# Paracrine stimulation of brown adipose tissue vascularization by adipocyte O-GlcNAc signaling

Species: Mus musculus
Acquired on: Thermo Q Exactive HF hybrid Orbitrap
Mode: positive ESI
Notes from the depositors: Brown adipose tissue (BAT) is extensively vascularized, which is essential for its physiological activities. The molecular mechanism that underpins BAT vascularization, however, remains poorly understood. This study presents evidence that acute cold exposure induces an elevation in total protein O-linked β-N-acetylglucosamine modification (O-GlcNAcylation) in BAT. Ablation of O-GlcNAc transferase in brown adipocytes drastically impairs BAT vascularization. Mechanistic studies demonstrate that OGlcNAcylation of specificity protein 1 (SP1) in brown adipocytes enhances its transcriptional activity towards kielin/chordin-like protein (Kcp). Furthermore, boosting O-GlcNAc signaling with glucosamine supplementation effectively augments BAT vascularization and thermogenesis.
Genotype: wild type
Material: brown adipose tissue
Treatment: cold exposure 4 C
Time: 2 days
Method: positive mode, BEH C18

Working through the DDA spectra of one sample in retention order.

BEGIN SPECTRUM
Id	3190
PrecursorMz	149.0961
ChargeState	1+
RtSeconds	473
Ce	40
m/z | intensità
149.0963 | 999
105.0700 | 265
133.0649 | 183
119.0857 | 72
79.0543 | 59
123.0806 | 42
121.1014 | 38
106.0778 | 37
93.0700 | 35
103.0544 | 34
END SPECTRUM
Composition C10H13O+; not identified further. Estimated probability 1.00.
Fragment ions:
79.0543 = C6H7+ loss of C4H6O
93.0700 = C7H9+ loss of C3H4O
103.0544 = C8H7+ loss of C2H6O
105.0700 = C8H9+ loss of C2H4O
106.0778 = C8H10+•
119.0857 = C9H11+ loss of CH2O
121.1014 = C9H13+ loss of CO
123.0806 = C8H11O+ loss of C2H2
133.0649 = C9H9O+ loss of CH4
149.0963 = precursor

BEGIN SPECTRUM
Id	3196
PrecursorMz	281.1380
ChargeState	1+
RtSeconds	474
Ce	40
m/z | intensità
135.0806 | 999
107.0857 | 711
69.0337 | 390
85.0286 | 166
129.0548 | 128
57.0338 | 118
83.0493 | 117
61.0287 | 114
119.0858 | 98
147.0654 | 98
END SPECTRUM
Composition C15H21O5+; not identified further. Estimated probability 1.00.
Possible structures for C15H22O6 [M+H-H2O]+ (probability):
Cc1ccc(C2OC(CO)C(O)C(C(O)CO)O2)cc1C (0.27)
Cc1ccc(C2OCC(O)C(C(O)C(O)CO)O2)cc1C (0.09)
Cc1ccc(C2OCC(O)C(C(O)C(O)CO)O2)c(C)c1 (0.07)
not listed (0.57)
Fragment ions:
57.0338 = C3H5O+
61.0287 = C2H5O2+
69.0337 = C4H5O+
83.0493 = C5H7O+
85.0286 = C4H5O2+
107.0857 = C8H11+
119.0858 = C9H11+
129.0548 = C6H9O3+
135.0806 = C9H11O+
147.0654 = C6H11O4+

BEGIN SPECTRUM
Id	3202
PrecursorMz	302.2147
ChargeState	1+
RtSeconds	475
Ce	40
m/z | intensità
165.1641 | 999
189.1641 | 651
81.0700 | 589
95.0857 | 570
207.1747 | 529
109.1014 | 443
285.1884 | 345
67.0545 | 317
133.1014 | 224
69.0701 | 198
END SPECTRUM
Best ion formula, uncertain: C16H32NO2S+. Estimated probability 0.81.
Fragment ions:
67.0545 = C5H7+
69.0701 = C5H9+
81.0700 = C6H9+
95.0857 = C7H11+
109.1014 = C8H13+
133.1014 = C10H13+
165.1641 = C12H21+
189.1641 = C14H21+
207.1747 = C14H23O+ loss of C2H9NOS
285.1884 = C16H29O2S+ loss of NH3

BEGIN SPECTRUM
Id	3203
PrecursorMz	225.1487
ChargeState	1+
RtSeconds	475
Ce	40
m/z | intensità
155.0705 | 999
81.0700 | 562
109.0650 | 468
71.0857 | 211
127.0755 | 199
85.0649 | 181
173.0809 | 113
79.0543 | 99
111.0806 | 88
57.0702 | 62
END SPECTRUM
Composition C13H21O3+; not identified further. Estimated probability 0.99.
Fragment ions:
57.0702 = C4H9+
71.0857 = C5H11+
79.0543 = C6H7+
81.0700 = C6H9+
85.0649 = C5H9O+
109.0650 = C7H9O+
111.0806 = C7H11O+
127.0755 = C7H11O2+ loss of C6H10O
155.0705 = C8H11O3+ loss of C5H10

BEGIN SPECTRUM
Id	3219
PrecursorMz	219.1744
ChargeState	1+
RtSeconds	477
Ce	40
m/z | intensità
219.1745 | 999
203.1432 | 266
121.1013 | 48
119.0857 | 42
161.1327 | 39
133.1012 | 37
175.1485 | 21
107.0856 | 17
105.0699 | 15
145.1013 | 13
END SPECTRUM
Composition C15H23O+; not identified further. Likely class: Benzene and substituted derivatives. Estimated probability 1.00.
Fragment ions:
105.0699 = C8H9+
107.0856 = C8H11+
119.0857 = C9H11+
121.1013 = C9H13+ loss of C6H10O
133.1012 = C10H13+ loss of C5H10O
145.1013 = C11H13+ loss of C4H10O
161.1327 = C12H17+ loss of C3H6O
175.1485 = C13H19+ loss of C2H4O
203.1432 = C14H19O+ loss of CH4
219.1745 = precursor

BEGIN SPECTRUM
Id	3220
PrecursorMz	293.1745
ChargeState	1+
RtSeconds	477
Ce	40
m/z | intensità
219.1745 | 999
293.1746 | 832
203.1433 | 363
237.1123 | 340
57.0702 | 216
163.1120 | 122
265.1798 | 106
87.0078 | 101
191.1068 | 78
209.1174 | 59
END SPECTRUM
Likely formula C17H24O4 ([M+H]+, ion C17H25O4+). Estimated probability 0.96.
Possible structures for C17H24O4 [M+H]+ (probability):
3-(3,5-ditert-butyl-4-hydroxyphenyl)-2-oxopropanoic acid, CC(C)(C)c1cc(CC(=O)C(=O)O)cc(C(C)(C)C)c1O (0.48)
not listed (0.52)
Fragment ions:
57.0702 = C4H9+
87.0078 = C3H3O3+
163.1120 = C11H15O+
191.1068 = C12H15O2+
203.1433 = C14H19O+ loss of C3H6O3
209.1174 = C12H17O3+ loss of C5H8O
219.1745 = C15H23O+ loss of C2H2O3
237.1123 = C13H17O4+ loss of C4H8
265.1798 = C16H25O3+ loss of CO
293.1746 = precursor

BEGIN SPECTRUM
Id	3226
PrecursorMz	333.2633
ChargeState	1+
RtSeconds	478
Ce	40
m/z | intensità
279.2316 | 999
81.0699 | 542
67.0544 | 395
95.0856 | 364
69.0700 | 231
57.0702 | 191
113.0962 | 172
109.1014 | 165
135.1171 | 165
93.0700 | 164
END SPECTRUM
Likely formula C18H36O5 ([M+H]+, ion C18H37O5+). Likely class: Fatty Acyls. Estimated probability 0.95.
Possible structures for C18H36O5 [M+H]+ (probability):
CCCCCC(O)C(O)CC(O)CCCCCCCCC(=O)O (in silico) (0.05)
9,10,13-trihydroxystearic acid, CCCCCC(O)CCC(O)C(O)CCCCCCCC(=O)O (0.04)
9,12,13-trihydroxyoctadecanoic acid, CCCCCC(O)C(O)CCC(O)CCCCCCCC(=O)O (in silico) (0.03)
not listed (0.88)
Fragment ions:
57.0702 = C4H9+
67.0544 = C5H7+
69.0700 = C5H9+
81.0699 = C6H9+
93.0700 = C7H9+
95.0856 = C7H11+
109.1014 = C8H13+
113.0962 = C7H13O+
135.1171 = C10H15+
279.2316 = C18H31O2+ loss of 3 H2O

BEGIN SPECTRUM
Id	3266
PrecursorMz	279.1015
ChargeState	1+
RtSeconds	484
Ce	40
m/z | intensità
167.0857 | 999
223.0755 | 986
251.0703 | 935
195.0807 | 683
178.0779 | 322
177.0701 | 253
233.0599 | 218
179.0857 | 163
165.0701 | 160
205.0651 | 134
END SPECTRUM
Composition C18H15O3+; not identified further. Estimated probability 1.00.
Fragment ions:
165.0701 = C13H9+
167.0857 = C13H11+
177.0701 = C14H9+
178.0779 = C14H10+•
179.0857 = C14H11+
195.0807 = C14H11O+ loss of C4H4O2
205.0651 = C15H9O+ loss of C3H6O2
223.0755 = C15H11O2+ loss of C3H4O
233.0599 = C16H9O2+ loss of C2H6O
251.0703 = C16H11O3+ loss of C2H4

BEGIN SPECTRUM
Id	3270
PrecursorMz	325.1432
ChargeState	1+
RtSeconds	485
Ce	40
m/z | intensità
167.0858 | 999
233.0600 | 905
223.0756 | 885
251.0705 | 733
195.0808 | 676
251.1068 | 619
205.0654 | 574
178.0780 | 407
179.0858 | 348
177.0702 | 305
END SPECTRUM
Composition C20H21O4+; not identified further. Estimated probability 0.99.
Fragment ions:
167.0858 = C13H11+
177.0702 = C14H9+
178.0780 = C14H10+•
179.0858 = C14H11+
195.0808 = C14H11O+
205.0654 = C15H9O+
223.0756 = C15H11O2+
251.0705 = C16H11O3+ loss of C4H10O
251.1068 = C17H15O2+ loss of C3H6O2

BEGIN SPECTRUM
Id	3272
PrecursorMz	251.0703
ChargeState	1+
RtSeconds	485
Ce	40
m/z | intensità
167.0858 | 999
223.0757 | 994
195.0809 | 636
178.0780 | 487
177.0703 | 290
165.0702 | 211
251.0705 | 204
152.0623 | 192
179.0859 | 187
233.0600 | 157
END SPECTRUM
Composition C16H11O3+; not identified further. Estimated probability 1.00.
Fragment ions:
152.0623 = C12H8+•
165.0702 = C13H9+ loss of C3H2O3
167.0858 = C13H11+ loss of C3O3
177.0703 = C14H9+ loss of C2H2O3
178.0780 = C14H10+•
179.0859 = C14H11+ loss of C2O3
195.0809 = C14H11O+ loss of C2O2
223.0757 = C15H11O2+ loss of CO
233.0600 = C16H9O2+ loss of H2O
251.0705 = precursor

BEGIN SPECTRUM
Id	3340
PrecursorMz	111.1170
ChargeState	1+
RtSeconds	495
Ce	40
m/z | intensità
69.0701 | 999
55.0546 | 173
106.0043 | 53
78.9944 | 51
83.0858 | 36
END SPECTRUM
Composition C8H15+; not identified further. Estimated probability 1.00.
Fragment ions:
55.0546 = C4H7+ loss of C4H8
69.0701 = C5H9+ loss of C3H6

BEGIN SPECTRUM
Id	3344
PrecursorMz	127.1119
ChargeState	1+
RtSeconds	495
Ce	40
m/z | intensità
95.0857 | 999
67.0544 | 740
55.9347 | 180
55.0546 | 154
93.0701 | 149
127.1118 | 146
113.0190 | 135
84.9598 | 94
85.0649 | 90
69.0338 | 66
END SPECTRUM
Composition C8H15O+; not identified further. Estimated probability 0.96.
Fragment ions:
55.0546 = C4H7+ loss of C4H8O
67.0544 = C5H7+ loss of C3H8O
69.0338 = C4H5O+ loss of C4H10
85.0649 = C5H9O+ loss of C3H6
93.0701 = C7H9+ loss of CH6O
95.0857 = C7H11+ loss of CH4O
127.1118 = precursor
